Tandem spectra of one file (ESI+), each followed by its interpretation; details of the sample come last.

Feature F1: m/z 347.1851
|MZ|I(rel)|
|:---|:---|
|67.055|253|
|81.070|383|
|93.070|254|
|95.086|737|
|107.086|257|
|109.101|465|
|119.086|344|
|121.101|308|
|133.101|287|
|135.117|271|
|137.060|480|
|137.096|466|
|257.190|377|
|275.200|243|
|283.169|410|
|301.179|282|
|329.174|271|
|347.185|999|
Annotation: The ion is C20H27O5+. Retention 2.9 min.
Peaks: m/z 67.055 C5H7+ | m/z 81.070 C6H9+ | m/z 93.070 C7H9+ | m/z 95.086 C7H11+ | m/z 107.086 C8H11+ | m/z 109.101 C8H13+ | m/z 119.086 C9H11+ | m/z 121.101 C9H13+ | m/z 133.101 C10H13+ | m/z 135.117 C10H15+ | m/z 137.060 C8H9O2+ | m/z 137.096 C9H13O+ | m/z 257.190 C18H25O+ | m/z 275.200 C18H27O2+ | m/z 283.169 C19H23O2+ | m/z 301.179 C19H25O3+ | m/z 329.174 C20H25O4+ | m/z 347.185 precursor

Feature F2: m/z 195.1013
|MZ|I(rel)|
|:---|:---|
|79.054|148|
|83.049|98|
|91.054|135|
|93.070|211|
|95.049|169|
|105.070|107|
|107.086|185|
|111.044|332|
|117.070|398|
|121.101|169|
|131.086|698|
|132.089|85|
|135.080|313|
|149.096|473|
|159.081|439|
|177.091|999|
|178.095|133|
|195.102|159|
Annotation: The ion is C11H15O3+. Retention 2.8 min.
Peaks: m/z 79.054 C6H7+ | m/z 83.049 C5H7O+ | m/z 91.054 C7H7+ | m/z 93.070 C7H9+ | m/z 95.049 C6H7O+ | m/z 105.070 C8H9+ | m/z 107.086 C8H11+ | m/z 111.044 C6H7O2+ | m/z 117.070 C9H9+ | m/z 121.101 C9H13+ | m/z 131.086 C10H11+ | m/z 135.080 C9H11O+ | m/z 149.096 C10H13O+ | m/z 159.081 C11H11O+ | m/z 177.091 C11H13O2+ | m/z 195.102 precursor

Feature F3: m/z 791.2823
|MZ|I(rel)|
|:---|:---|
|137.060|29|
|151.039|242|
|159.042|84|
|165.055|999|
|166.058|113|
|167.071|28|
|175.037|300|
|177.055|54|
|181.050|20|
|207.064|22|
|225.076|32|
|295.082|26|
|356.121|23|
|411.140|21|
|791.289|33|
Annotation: No annotation. Retention 2.9 min.

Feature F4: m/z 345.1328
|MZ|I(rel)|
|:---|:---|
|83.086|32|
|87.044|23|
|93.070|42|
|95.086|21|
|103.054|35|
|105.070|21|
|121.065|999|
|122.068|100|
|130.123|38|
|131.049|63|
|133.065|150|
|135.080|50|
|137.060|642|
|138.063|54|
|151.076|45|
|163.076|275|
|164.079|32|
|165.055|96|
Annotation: The ion is C19H21O6+. Retention 2.8 min.
Peaks: m/z 93.070 C7H9+ | m/z 121.065 C8H9O+ | m/z 131.049 C9H7O+ | m/z 133.065 C9H9O+ | m/z 135.080 C9H11O+ | m/z 137.060 C8H9O2+ | m/z 151.076 C9H11O2+ | m/z 163.076 C10H11O2+ | m/z 165.055 C9H9O3+

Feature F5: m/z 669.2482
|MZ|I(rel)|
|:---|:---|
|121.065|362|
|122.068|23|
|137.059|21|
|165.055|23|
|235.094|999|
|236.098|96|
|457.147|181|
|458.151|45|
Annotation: No confident match or formula. Retention 2.8 min.

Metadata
Source: Mus musculus
Acquired on: Q Exactive
Study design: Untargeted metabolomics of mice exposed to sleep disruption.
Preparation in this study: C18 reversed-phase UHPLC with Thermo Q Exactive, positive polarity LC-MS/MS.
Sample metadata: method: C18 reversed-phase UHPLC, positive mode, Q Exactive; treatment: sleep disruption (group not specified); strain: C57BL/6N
Dataset: ONR MouseStudy
Accession: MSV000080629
